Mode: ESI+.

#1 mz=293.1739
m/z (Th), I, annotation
121.0645, 100, C8H9O+
161.0956, 56, C11H13O+
257.0801, 53, 
107.0852, 33, C8H11+
95.0853, 29, C7H11+
275.1997, 27, 
275.1635, 24, C17H23O3+ loss of H2O
119.0852, 22, C9H11+
81.0697, 22, C6H9+
93.0696, 21, C7H9+
133.1008, 21, C10H13+
121.1008, 21, C9H13+
275.0906, 20, 
99.0802, 18, C6H11O+
229.1581, 17, C16H21O+ loss of CH2O2 + H2O
257.1530, 16, C17H21O2+ loss of 2 H2O
105.0697, 16, C8H9+
149.0957, 16, C10H13O+
Interpretation: The ion is C17H25O4+. Estimated probability 0.99. It comes off at 4.9 min.

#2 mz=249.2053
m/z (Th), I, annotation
59.0493, 100, C3H7O+
57.0700, 14, C4H9+
115.1115, 7, C7H15O+
110.9897, 5, 
189.1634, 5, 
139.0387, 4, 
173.1531, 4, 
109.1009, 4, 
95.0853, 4, 
117.0907, 3, 
119.0853, 3, 
93.0697, 3, 
69.0698, 3, 
133.1008, 3, 
81.0697, 3, 
121.0647, 2, 
141.0540, 2, 
231.1734, 2, 
Interpretation: Likely formula C13H28O4 ([M+H]+, ion C13H29O4+). Class: Organooxygen compounds. Estimated probability 0.95. It comes off at 4.9 min.
Candidates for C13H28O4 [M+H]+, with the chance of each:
- 2-[2-(2-butoxypropoxy)propoxy]propan-1-ol, CCCCOC(C)COC(C)COC(C)CO: 0.06
- 3-[3-(3-butoxypropoxy)propoxy]propan-1-ol, CCCCOCCCOCCCOCCCO: 0.06
- not listed: 0.88

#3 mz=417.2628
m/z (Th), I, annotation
399.2521, 100, C25H35O4+ loss of H2O
381.2414, 62, C25H33O3+ loss of 2 H2O
325.2155, 41, C22H29O2+ loss of C3H8O3
119.0853, 35, C9H11+
93.0697, 33, C7H9+
81.0697, 32, C6H9+
417.2669, 31, C25H37O5+ precursor
137.0594, 31, C8H9O2+
95.0853, 30, C7H11+
363.2306, 29, C25H31O2+ loss of 3 H2O
137.0958, 25, C9H13O+
105.0696, 25, C8H9+
121.1009, 25, C9H13+
107.0853, 24, C8H11+
133.1008, 22, C10H13+
109.1010, 21, C8H13+
187.1478, 20, C14H19+
343.2260, 20, C22H31O3+ loss of C3H6O2
Interpretation: The ion is C25H37O5+. Estimated probability 0.90. It comes off at 4.9 min.

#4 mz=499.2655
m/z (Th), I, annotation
499.2636, 100, C27H40NaO7+ precursor
233.0778, 26, C11H14NaO4+
234.0849, 7, C11H15NaO4+•
481.2559, 5, C27H38NaO6+ loss of H2O
343.1505, 5, C18H24NaO5+
315.1557, 3, C17H24NaO4+
173.0569, 3, C9H10NaO2+
439.2438, 3, C25H36NaO5+ loss of C2H4O2
85.0646, 3, C5H9O+
113.0594, 2, C6H9O2+
344.1574, 2, 
178.0961, 2, 
95.0854, 1, C7H11+
459.2715, 1, 
161.0573, 1, C8H10NaO2+
463.2590, 1, 
95.0490, 1, C6H7O+
482.2511, 1, 
Interpretation: Likely formula C27H40O7 ([M+Na]+, ion C27H40NaO7+). Estimated probability 0.95. It comes off at 4.9 min.
Candidates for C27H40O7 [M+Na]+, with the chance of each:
- asnovolin I, COC(=O)CCC1(C)C(C(C)(C)O)CCC(C)C12CC1(C)C(C)=C(C(=O)OC)C(=O)C(C)=C1O2: 0.13
- not listed: 0.87

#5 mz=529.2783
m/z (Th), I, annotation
529.2761, 100, C30H41O8+ precursor
265.1581, 43, C19H21O+
85.0646, 23, C5H9O+
113.0594, 23, C6H9O2+
157.1008, 22, C12H13+
511.2676, 20, C30H39O7+ loss of H2O
159.1164, 16, C12H15+
295.2046, 15, C21H27O+
407.2567, 15, C27H35O3+
453.2258, 13, C27H33O6+ loss of C3H8O2
95.0489, 13, C6H7O+
67.0542, 11, C5H7+
485.2888, 9, C29H41O6+ loss of CO2
95.0853, 8, C7H11+
349.2147, 8, C24H29O2+
123.0801, 8, C8H11O+
173.0957, 8, C12H13O+
143.0852, 7, C11H11+
Interpretation: The ion is C30H41O8+. Estimated probability 0.97. It comes off at 5.0 min.

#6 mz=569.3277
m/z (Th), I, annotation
509.3070, 100, C26H46NaO8+ loss of C2H4O2
569.3289, 59, C28H50NaO10+ precursor
353.1924, 30, C17H30NaO6+
510.3103, 13, 
195.0988, 5, C9H16NaO3+
273.1301, 4, 
354.1957, 2, 
Interpretation: Likely formula C28H50O10 ([M+Na]+, ion C28H50NaO10+). Class: Prenol lipids. Estimated probability 0.99. It comes off at 5.0 min.
Candidates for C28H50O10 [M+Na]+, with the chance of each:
- Cosmosporaside H, CC(=O)OC(CC(O)C(C)(O)CCC=C(C)C)C(C)=CCOC(C(O)CO)C(O)C(CO)OCC=C(C)C: 0.18
- not listed: 0.82

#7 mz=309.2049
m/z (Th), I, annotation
275.1997, 100, 
99.0802, 93, C6H11O+
293.2108, 92, 
71.0854, 83, 
179.1061, 71, C11H15O2+
133.1008, 70, C10H13+
141.0907, 69, C8H13O2+
177.1270, 54, C12H17O+
159.1164, 43, C12H15+
93.0696, 42, C7H9+
81.0697, 41, C6H9+
95.0853, 40, C7H11+
161.0956, 36, C11H13O+
67.0542, 35, C5H7+
151.1113, 34, C10H15O+
107.0852, 33, C8H11+
109.1009, 33, C8H13+
127.1114, 31, 
Interpretation: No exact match. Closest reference: FA 18:2;O3 ([M+H-2H2O]+ 293.2111), shifted by +15.9949 (+O). Ion formula C18H29O4+. Treat the relationship as a lead only. It comes off at 5.1 min.

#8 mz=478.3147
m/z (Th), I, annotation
443.2777, 100, C27H39O5+ loss of H2O + NH3
425.2665, 63, C27H37O4+ loss of 2 H2O + NH3
85.0646, 63, C5H9O+
461.2892, 62, C27H41O6+ loss of NH3
113.0594, 56, C6H9O2+
460.2721, 41, 
385.2366, 38, C24H33O4+ loss of C3H11NO2
283.1686, 37, 
407.2563, 35, C27H35O3+ loss of H9NO3
367.2257, 32, C24H31O3+
95.0853, 29, C7H11+
295.2044, 25, 
186.1125, 25, C9H16NO3+
123.0800, 24, C8H11O+
301.1785, 24, C19H25O3+
81.0697, 23, C6H9+
173.0955, 23, C12H13O+
231.1734, 23, C16H23O+
Interpretation: The ion is C27H44NO6+. Class: Steroids and steroid derivatives. Estimated probability 1.00. It comes off at 5.1 min.

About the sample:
Species: Alternaria
Instrument: Q Exactive
Preparation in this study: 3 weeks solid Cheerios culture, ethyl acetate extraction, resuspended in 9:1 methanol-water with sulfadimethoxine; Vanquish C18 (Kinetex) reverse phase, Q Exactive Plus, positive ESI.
Extract: ethyl acetate
Time: 3 weeks
Method: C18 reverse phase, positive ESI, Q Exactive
Material: fungal culture extract
Title: Chemical and Genetic Fungal Diversity
Accession: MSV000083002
